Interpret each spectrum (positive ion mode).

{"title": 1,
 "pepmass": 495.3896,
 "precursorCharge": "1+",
 "peakList": [[57.070,1156,"C4H9+"],[71.085,2112,"C5H11+"],[73.064,662,"C4H9O+"],[85.101,2389,"C6H13+"],[89.059,9999,"C4H9O2+"],[97.100,510,"C7H13+"],[107.070,909,"C4H11O3+"],[133.085,6547,"C6H13O3+"],[177.112,1158,"C8H17O4+"],[358.060,386]]}
ID: C26H55O8+; most likely C26H54O8 as [M+H]+. No structure assigned. Estimated probability 0.97. RT = 10.1 min.
Chance of each structure for C26H54O8 [M+H]+: Dodecylheptaglycol, CCCCCCCCCCCCOCCOCCOCCOCCOCCOCCOCCO (50%); something else (50%)

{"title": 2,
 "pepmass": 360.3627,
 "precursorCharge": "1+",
 "peakList": [[58.065,55,"C3H8N+"],[91.054,650,"C7H7+"],[268.299,1196,"C18H38N+ (C7H8 lost)"],[269.303,256],[360.362,9999,"precursor"]]}
ID: [M]+ of C25H46N: Cetalkonium, CCCCCCCCCCCCCCCC[N+](C)(C)Cc1ccccc1, or an isomer much like it. Estimated probability 0.97. RT = 9.7 min.
Chance of each structure for C25H46N [M]+: Cetalkonium, CCCCCCCCCCCCCCCC[N+](C)(C)Cc1ccccc1 (97%); something else (3%)

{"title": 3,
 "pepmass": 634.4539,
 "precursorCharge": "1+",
 "peakList": [[71.085,1941,"C5H11+ from *CCCCC"],[85.101,1642,"C6H13+ from *CCCCCC"],[89.059,9467,"C4H9O2+ from *CCOCCO"],[121.064,2169,"C8H9O+"],[133.085,9999,"C6H13O3+ from *CCOCCOCCO"],[147.080,1416,"C10H11O+"],[165.090,3047,"C10H13O2+"],[177.111,1846,"C8H17O4+ from *CCOCCOCCOCCO"],[247.205,6630,"C17H27O+ from *CCOc1ccc(CCCCCCCCC)cc1"],[291.231,7773,"C19H31O2+ from *CCOCCOc1ccc(CCCCCCCCC)cc1"]]}
ID: Putatively Nonoxynol-9 (C33H60O10, [M+NH4]+): CCCCCCCCCc1ccc(OCCOCCOCCOCCOCCOCCOCCOCCOCCO)cc1. RT = 9.9 min

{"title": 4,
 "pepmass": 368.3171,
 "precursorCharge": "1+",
 "peakList": [[70.065,238,"C4H8N+"],[88.075,4643,"C4H10NO+"],[95.085,199],[106.086,5639,"C4H12NO2+"],[307.262,1950,"C20H35O2+ (C2H7NO lost)"],[350.304,292,"C22H40NO2+ (H2O lost)"],[368.315,9999,"precursor"]]}
ID: Lipid FA 18:2 amide of diethanolamine (C22H41NO3, [M+H]+); chains and positions are not fixed. Estimated probability 0.97. RT = 9.8 min

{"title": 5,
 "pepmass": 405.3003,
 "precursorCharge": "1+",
 "peakList": [[145.101,1356,"C11H13+"],[149.132,584,"C11H17+"],[215.179,1160,"C16H23+"],[245.153,660,"C16H21O2+"],[309.257,9999,"C23H33+ (C2H8O4 lost)"],[319.241,850,"C24H31+ (CH10O4 lost)"],[337.252,3327,"C24H33O+ (CH8O3 lost)"],[355.262,6557,"C24H35O2+ (CH6O2 lost)"],[369.277,2575,"C25H37O2+ (2 H2O lost)"],[373.273,1617,"C24H37O3+ (CH4O lost)"]]}
ID: methyl (3alpha)-3-hydroxy-12-oxocholan-24-oate, C25H40O4, [M+H]+, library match (level 2). SMILES C(=O)(CCC(C)C1CCC2C3CCC4CC(O)CCC4(C)C3CC(=O)C12C)OC. RT = 9.5 min

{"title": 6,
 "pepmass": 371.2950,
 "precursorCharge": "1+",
 "peakList": [[109.101,668,"C8H13+"],[135.116,796,"C10H15+"],[147.116,629,"C11H15+"],[149.132,795,"C11H17+"],[161.132,642,"C12H17+"],[215.179,1009,"C16H23+"],[261.184,1157,"C17H25O2+"],[275.200,779,"C18H27O2+ (C7H12 lost)"],[339.268,584,"C24H35O+ (CH4O lost)"],[371.294,9999,"precursor"]]}
ID: Ion formula C25H39O2+; adduct and structure open. Estimated probability 1.00. RT = 9.8 min

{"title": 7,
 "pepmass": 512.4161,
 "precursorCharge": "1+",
 "peakList": [[57.070,803,"C4H9+"],[71.085,1703,"C5H11+"],[73.064,484,"C4H9O+"],[85.101,2114,"C6H13+"],[89.059,9999,"C4H9O2+"],[97.100,457,"C7H13+"],[107.069,870,"C4H11O3+"],[133.085,9008,"C6H13O3+"],[177.111,2632,"C8H17O4+"],[327.197,688]]}
ID: C26H58NO8+; most likely C26H54O8 as [M+NH4]+. No structure assigned. Estimated probability 0.92. RT = 10.1 min.
Chance of each structure for C26H54O8 [M+NH4]+: Dodecylheptaglycol, CCCCCCCCCCCCOCCOCCOCCOCCOCCOCCOCCO (32%); CCCCCCCCCCC(C)OCCOCCOCCOCCOCCOCCOCCO (in silico) (4%); something else (64%)

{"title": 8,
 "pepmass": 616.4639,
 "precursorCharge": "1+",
 "peakList": [[71.085,1792,"C5H11+"],[73.064,1418,"C4H9O+"],[85.101,2151,"C6H13+"],[87.044,897,"C4H7O2+"],[89.059,9999,"C4H9O2+"],[133.085,9301,"C6H13O3+"],[145.085,2729,"C7H13O3+"],[146.089,895],[177.112,2407,"C8H17O4+"],[228.231,2119,"C14H30NO+"]]}
ID: Ion formula C30H66NO11+; adduct and structure open. Estimated probability 0.99. RT = 9.4 min

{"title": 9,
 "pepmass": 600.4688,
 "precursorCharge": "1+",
 "peakList": [[71.085,807,"C5H11+"],[85.101,303],[89.059,3386,"C4H9O2+"],[107.070,301],[133.085,3276,"C6H13O3+"],[177.112,752,"C8H17O4+"],[215.127,8295,"C11H19O4+"],[311.294,9999,"C20H39O2+"]]}
ID: [M+NH4]+ of C30H62O10: Polidocanol, CCCCCCCCCCCCOCCOCCOCCOCCOCCOCCOCCOCCOCCO, or an isomer much like it. Estimated probability 0.91. RT = 10.0 min.
Chance of each structure for C30H62O10 [M+NH4]+: Polidocanol, CCCCCCCCCCCCOCCOCCOCCOCCOCCOCCOCCOCCOCCO (91%); something else (9%)

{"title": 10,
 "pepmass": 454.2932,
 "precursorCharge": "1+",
 "peakList": [[149.132,457,"C11H17+"],[183.174,403,"C12H23O+"],[209.155,307],[210.221,1150,"C14H28N+"],[228.231,9999,"C14H30NO+"],[242.249,305],[256.264,401],[313.273,3259,"C19H37O3+"]]}
ID: Lipid: LPE 16:0 (C21H44NO7P, [M+H]+). RT = 9.3 min

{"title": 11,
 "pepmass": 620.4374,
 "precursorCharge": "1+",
 "peakList": [[87.044,1435,"C4H7O2+"],[89.059,8266,"C4H9O2+"],[121.064,2186,"C8H9O+"],[133.085,9682,"C6H13O3+"],[147.080,2125,"C10H11O+"],[165.090,3186,"C10H13O2+"],[177.111,1882,"C8H17O4+"],[209.115,1191],[233.189,6069,"C16H25O+"],[277.215,9999,"C18H29O2+"]]}
ID: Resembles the [M+NH4]+ spectrum of Nonoxynol-9 (CCCCCCCCCc1ccc(OCCOCCOCCOCCOCCOCCOCCOCCOCCO)cc1, m/z 634.4525); the precursor differs by -CH2. (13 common, 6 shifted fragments) Formula C32H58O10, [M+NH4]+. Likely change: one CH2 fewer (demethylated form or lower homolog). The formula is firmer than the structure. RT = 9.5 min

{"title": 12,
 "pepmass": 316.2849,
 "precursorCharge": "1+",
 "peakList": [[88.075,4848,"C4H10NO+"],[106.086,9999,"C4H12NO2+"],[107.089,334],[255.231,3391,"C16H31O2+ (C2H7NO lost)"],[256.235,481],[298.273,437,"C18H36NO2+ (H2O lost)"],[316.284,1736,"precursor"]]}
ID: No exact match. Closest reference: Lauryl diethanolamide, CCCCCCCCCCCC(=O)N(CCO)CCO ([M+H]+ 288.2533), shifted by +28.0313 (+C2H4). 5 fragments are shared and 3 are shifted. So [M+H]+ of C18H37NO3. Most simply C2H4 more (chain two carbons longer, or two methyls), position undetermined. The scaffold is a hypothesis. RT = 9.5 min

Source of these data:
Source given for the study: environmental samples
Acquired on: LTQ Orbitrap Elite
This injection: method: LC-MS/MS positive mode, LTQ Orbitrap Elite; site: Tijuana River; latitude and longitude as deposited: 32.55 N, 117.08 W; material: seawater or river water; extract: PPL solid-phase extraction; setting: river water (Tijuana River)
Project: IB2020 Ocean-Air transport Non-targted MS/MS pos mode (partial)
